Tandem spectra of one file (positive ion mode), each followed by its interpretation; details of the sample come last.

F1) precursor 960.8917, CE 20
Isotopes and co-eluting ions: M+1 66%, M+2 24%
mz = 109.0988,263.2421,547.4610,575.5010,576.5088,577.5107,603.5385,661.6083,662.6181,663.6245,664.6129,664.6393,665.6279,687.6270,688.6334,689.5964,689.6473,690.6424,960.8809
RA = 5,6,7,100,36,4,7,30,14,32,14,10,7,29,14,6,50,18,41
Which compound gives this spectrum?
Level 3: TG 58:2 | C61H114O6 | [M+NH4]+. Sum composition; the individual chains are not resolved. RT 10.6 min.
Assigned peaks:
- 690.6424: C44H84NO4+
- 689.6473: C45H85O4+
- 687.6270: C45H83O4+
- 663.6245: C43H83O4+
- 603.5385: C39H71O4+
- 576.5088: C37H68O4+•
- 575.5010: C37H67O4+

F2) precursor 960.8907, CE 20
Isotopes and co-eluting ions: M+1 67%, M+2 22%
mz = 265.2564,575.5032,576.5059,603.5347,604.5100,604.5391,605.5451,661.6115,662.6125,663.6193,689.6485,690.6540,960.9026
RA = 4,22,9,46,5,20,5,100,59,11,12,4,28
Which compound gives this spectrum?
The ion is C61H118NO6+. RT 10.5 min.
Assigned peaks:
- 960.9026: C61H118NO6+ precursor
- 689.6485: C45H85O4+
- 662.6125: C42H80NO4+
- 661.6115: C43H81O4+
- 603.5347: C39H71O4+
- 575.5032: C37H67O4+

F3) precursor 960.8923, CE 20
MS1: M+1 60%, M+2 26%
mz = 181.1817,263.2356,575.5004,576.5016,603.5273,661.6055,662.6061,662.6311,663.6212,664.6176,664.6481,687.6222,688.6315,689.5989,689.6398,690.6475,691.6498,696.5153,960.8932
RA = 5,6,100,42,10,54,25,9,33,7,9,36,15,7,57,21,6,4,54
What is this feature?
The ion is C61H118NO6+. RT 10.6 min.
Assigned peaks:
- 960.8932: C61H118NO6+ precursor
- 689.6398: C45H85O4+
- 575.5004: C37H67O4+
- 263.2356: C18H31O+

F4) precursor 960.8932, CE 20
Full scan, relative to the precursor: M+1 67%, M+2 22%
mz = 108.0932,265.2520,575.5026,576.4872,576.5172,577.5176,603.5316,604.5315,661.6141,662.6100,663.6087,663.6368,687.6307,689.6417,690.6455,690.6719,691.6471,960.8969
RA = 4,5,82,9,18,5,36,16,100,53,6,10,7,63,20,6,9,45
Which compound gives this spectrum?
The ion is C61H118NO6+. RT 10.6 min.
Assigned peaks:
- 960.8969: C61H118NO6+ precursor
- 690.6719: C45H88NO3+
- 689.6417: C45H85O4+
- 687.6307: C45H83O4+
- 662.6100: C42H80NO4+
- 661.6141: C43H81O4+
- 604.5315: C38H70NO4+
- 603.5316: C39H71O4+
- 576.5172: C33H70NO6+
- 575.5026: C37H67O4+
- 265.2520: C18H33O+

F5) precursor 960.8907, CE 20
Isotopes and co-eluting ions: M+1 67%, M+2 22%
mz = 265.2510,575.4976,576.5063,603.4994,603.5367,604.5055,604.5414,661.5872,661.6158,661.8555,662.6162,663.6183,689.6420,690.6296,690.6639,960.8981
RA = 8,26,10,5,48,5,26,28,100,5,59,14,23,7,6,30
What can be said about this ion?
[M+NH4]+ of TG 58:2, C61H114O6 (rule-based lipid annotation). RT 10.6 min.
Assigned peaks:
- 960.8981: C61H118NO6+ precursor
- 689.6420: C45H85O4+
- 661.6158: C43H81O4+
- 604.5414: C39H72O4+•
- 603.5367: C39H71O4+
- 265.2510: C18H33O+

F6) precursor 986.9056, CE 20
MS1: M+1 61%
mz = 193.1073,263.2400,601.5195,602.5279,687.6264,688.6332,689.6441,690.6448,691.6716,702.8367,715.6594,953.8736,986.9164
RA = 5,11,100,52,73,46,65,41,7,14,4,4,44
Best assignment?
Lipid: TG 60:3 (C63H116O6, [M+NH4]+). RT 10.7 min.
Assigned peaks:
- 986.9164: C63H120NO6+ precursor
- 715.6594: C47H87O4+
- 689.6441: C45H85O4+
- 688.6332: C45H84O4+•
- 687.6264: C45H83O4+
- 602.5279: C39H70O4+•
- 601.5195: C39H69O4+
- 193.1073: C8H17O5+

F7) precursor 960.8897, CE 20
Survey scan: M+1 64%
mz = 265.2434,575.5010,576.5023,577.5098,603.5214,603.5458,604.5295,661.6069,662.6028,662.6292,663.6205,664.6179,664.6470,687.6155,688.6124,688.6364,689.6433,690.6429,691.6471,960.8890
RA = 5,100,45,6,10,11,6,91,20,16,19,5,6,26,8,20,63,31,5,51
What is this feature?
The ion is C61H118NO6+. RT 10.6 min.
Assigned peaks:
- 960.8890: C61H118NO6+ precursor
- 690.6429: C44H84NO4+
- 689.6433: C45H85O4+
- 688.6364: C45H84O4+•
- 687.6155: C44H81NO4+•
- 604.5295: C38H70NO4+
- 603.5214: C38H69NO4+•
- 575.5010: C37H67O4+

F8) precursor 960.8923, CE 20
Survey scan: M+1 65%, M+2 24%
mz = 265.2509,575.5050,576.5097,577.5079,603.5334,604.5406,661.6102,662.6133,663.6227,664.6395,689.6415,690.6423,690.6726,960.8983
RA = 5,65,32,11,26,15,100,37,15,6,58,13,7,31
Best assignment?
[M+NH4]+ of TG 58:2, C61H114O6 (rule-based lipid annotation). Only the total of carbons and double bonds is known. RT 10.6 min.
Assigned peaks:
- 960.8983: C61H118NO6+ precursor
- 690.6726: C45H88NO3+
- 689.6415: C45H85O4+
- 661.6102: C43H81O4+
- 604.5406: C39H72O4+•
- 603.5334: C39H71O4+
- 577.5079: C36H67NO4+•
- 575.5050: C37H67O4+
- 265.2509: C18H33O+

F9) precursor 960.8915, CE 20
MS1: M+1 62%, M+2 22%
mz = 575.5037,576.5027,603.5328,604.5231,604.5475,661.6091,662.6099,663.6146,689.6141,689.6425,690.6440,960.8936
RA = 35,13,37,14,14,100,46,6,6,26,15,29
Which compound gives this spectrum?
The ion is C61H118NO6+. Likely class: Glycerolipids. RT 10.6 min.
Assigned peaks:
- 960.8936: C61H118NO6+ precursor
- 690.6440: C44H84NO4+
- 689.6425: C45H85O4+
- 661.6091: C43H81O4+
- 604.5475: C35H74NO6+
- 603.5328: C39H71O4+
- 575.5037: C37H67O4+

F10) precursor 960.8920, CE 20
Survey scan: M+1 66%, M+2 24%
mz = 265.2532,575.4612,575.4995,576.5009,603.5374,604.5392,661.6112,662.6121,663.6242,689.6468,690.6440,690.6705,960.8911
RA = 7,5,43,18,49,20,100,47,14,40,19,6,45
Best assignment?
The ion is C61H118NO6+. RT 10.6 min.
Assigned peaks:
- 960.8911: C61H118NO6+ precursor
- 690.6440: C44H84NO4+
- 689.6468: C45H85O4+
- 663.6242: C43H83O4+
- 661.6112: C43H81O4+
- 603.5374: C39H71O4+
- 265.2532: C18H33O+

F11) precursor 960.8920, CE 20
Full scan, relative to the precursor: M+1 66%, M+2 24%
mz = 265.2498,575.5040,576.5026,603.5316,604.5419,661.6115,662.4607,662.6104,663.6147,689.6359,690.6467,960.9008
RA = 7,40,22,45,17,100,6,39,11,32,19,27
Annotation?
The ion is C61H118NO6+. RT 10.6 min.
Assigned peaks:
- 960.9008: C61H118NO6+ precursor
- 689.6359: C44H83NO4+•
- 662.6104: C42H80NO4+
- 661.6115: C43H81O4+
- 604.5419: C39H72O4+•
- 603.5316: C39H71O4+
- 576.5026: C36H66NO4+
- 575.5040: C37H67O4+

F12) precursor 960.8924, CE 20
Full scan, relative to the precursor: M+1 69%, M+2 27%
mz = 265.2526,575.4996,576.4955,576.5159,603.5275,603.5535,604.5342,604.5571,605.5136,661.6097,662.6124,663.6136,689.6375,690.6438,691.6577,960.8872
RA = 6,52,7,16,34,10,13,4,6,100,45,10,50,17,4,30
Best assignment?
The ion is C61H118NO6+. RT 10.6 min.
Assigned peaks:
- 960.8872: C61H118NO6+ precursor
- 691.6577: C45H87O4+
- 661.6097: C43H81O4+
- 605.5136: C38H69O5+
- 603.5535: C36H75O6+
- 576.4955: C36H66NO4+
- 575.4996: C37H67O4+
- 265.2526: C18H33O+

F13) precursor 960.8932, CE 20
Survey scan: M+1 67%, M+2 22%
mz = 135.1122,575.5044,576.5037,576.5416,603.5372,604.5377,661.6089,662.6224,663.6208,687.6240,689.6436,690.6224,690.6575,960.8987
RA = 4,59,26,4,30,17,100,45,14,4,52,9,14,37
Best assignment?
Lipid: TG 58:2 (C61H114O6, [M+NH4]+). Sum composition; the individual chains are not resolved. RT 10.6 min.
Assigned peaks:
- 960.8987: C61H118NO6+ precursor
- 689.6436: C45H85O4+
- 661.6089: C43H81O4+
- 603.5372: C39H71O4+
- 575.5044: C37H67O4+

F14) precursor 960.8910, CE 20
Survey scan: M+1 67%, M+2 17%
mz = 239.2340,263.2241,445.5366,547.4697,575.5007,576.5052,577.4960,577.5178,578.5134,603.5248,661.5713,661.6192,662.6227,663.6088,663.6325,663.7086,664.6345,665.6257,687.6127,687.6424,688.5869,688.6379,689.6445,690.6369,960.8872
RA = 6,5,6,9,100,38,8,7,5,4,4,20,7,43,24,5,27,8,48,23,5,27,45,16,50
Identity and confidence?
The ion is C61H118NO6+. RT 10.7 min.
Assigned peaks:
- 960.8872: C61H118NO6+ precursor
- 690.6369: C44H84NO4+
- 689.6445: C45H85O4+
- 688.6379: C45H84O4+•
- 687.6127: C44H81NO4+•
- 663.6325: C43H83O4+
- 578.5134: C36H68NO4+
- 577.5178: C37H69O4+
- 575.5007: C37H67O4+
- 547.4697: C35H63O4+

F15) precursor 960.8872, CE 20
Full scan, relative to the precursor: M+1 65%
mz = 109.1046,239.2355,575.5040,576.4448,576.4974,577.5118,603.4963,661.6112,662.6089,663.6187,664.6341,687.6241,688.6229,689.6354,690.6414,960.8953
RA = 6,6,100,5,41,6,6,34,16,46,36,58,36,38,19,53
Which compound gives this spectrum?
The ion is C61H118NO6+. Likely class: Glycerolipids. RT 10.7 min.
Assigned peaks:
- 960.8953: C61H118NO6+ precursor
- 690.6414: C44H84NO4+
- 689.6354: C44H83NO4+•
- 688.6229: C44H82NO4+
- 687.6241: C45H83O4+
- 662.6089: C42H80NO4+
- 661.6112: C43H81O4+
- 576.4974: C36H66NO4+
- 575.5040: C37H67O4+
- 239.2355: C16H31O+

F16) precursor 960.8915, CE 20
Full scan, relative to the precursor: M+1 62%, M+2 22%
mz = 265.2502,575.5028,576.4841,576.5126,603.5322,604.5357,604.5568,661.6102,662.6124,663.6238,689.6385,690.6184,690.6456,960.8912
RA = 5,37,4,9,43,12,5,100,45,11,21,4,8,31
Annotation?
The ion is C61H118NO6+. RT 10.6 min.
Assigned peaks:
- 960.8912: C61H118NO6+ precursor
- 661.6102: C43H81O4+
- 603.5322: C39H71O4+
- 575.5028: C37H67O4+

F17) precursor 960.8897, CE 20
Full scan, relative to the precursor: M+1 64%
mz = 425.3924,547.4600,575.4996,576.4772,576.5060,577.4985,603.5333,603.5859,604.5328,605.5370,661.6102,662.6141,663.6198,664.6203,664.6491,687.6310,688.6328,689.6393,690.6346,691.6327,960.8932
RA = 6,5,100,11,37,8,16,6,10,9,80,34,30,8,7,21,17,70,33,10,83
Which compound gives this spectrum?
The ion is C61H118NO6+. Likely class: Glycerolipids. RT 10.6 min.
Assigned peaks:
- 960.8932: C61H118NO6+ precursor
- 688.6328: C45H84O4+•
- 687.6310: C45H83O4+
- 661.6102: C43H81O4+
- 604.5328: C38H70NO4+
- 603.5333: C39H71O4+
- 576.4772: C36H64O5+•
- 575.4996: C37H67O4+

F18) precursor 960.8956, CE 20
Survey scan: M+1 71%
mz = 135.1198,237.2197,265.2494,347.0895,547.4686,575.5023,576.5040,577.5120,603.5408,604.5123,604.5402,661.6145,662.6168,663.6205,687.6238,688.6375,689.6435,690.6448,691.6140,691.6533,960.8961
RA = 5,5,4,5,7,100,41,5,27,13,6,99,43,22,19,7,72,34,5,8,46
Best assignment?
The ion is C61H118NO6+. RT 10.6 min.
Assigned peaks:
- 960.8961: C61H118NO6+ precursor
- 689.6435: C45H85O4+
- 661.6145: C43H81O4+
- 575.5023: C37H67O4+
- 547.4686: C35H63O4+
- 237.2197: C16H29O+

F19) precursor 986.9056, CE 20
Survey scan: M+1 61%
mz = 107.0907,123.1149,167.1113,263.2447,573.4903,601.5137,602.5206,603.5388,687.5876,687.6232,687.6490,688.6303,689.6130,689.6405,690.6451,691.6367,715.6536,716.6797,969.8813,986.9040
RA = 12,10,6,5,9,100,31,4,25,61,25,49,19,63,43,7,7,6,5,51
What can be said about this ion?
triacylglycerol; TG 60:3; C63H116O6; [M+NH4]+. RT 10.7 min.
Assigned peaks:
- 986.9040: C63H120NO6+ precursor
- 969.8813: C63H117O6+ (loss of NH3)
- 716.6797: C43H90NO6+
- 689.6405: C45H85O4+
- 687.6490: C42H87O6+
- 603.5388: C39H71O4+
- 573.4903: C37H65O4+

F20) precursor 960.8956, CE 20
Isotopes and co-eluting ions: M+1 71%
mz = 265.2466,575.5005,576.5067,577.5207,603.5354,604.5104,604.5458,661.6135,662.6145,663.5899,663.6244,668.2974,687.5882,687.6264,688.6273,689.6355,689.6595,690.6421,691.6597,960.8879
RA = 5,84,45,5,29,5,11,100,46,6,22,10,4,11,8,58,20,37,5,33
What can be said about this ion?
The ion is C61H118NO6+. RT 10.6 min.
Assigned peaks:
- 960.8879: C61H118NO6+ precursor
- 691.6597: C45H87O4+
- 690.6421: C44H84NO4+
- 689.6355: C44H83NO4+•
- 688.6273: C44H82NO4+
- 687.6264: C45H83O4+
- 663.6244: C43H83O4+
- 663.5899: C42H79O5+
- 661.6135: C43H81O4+
- 604.5458: C39H72O4+•
- 603.5354: C39H71O4+
- 577.5207: C37H69O4+
- 575.5005: C37H67O4+

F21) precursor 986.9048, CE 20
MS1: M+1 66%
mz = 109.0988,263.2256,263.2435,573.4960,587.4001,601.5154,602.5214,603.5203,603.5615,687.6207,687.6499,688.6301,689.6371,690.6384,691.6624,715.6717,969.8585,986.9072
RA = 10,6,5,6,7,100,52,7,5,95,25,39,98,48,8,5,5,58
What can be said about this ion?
The ion is C63H120NO6+. Likely class: Glycerolipids. RT 10.7 min.
Assigned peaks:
- 986.9072: C63H120NO6+ precursor
- 691.6624: C45H87O4+
- 687.6499: C42H87O6+
- 687.6207: C44H81NO4+•
- 601.5154: C39H69O4+

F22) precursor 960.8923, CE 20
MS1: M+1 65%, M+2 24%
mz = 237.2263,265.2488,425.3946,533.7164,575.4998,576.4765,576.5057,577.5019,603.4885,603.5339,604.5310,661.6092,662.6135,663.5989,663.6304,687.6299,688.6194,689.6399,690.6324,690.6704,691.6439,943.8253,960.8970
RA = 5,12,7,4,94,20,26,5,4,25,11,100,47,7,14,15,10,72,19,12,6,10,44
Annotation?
Lipid: TG 58:2 (C61H114O6, [M+NH4]+). RT 10.6 min.
Assigned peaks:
- 960.8970: C61H118NO6+ precursor
- 689.6399: C45H85O4+
- 688.6194: C44H82NO4+
- 687.6299: C45H83O4+
- 663.6304: C43H83O4+
- 661.6092: C43H81O4+
- 604.5310: C38H70NO4+
- 603.5339: C39H71O4+
- 576.4765: C36H64O5+•
- 575.4998: C37H67O4+

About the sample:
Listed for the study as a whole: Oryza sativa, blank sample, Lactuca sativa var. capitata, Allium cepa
Mass spectrometer: Waters Xevo G2 Q-Tof
This injection: organism: Persea americana; tissue: fruit storage parenchyma(fruit flesh)
Dataset: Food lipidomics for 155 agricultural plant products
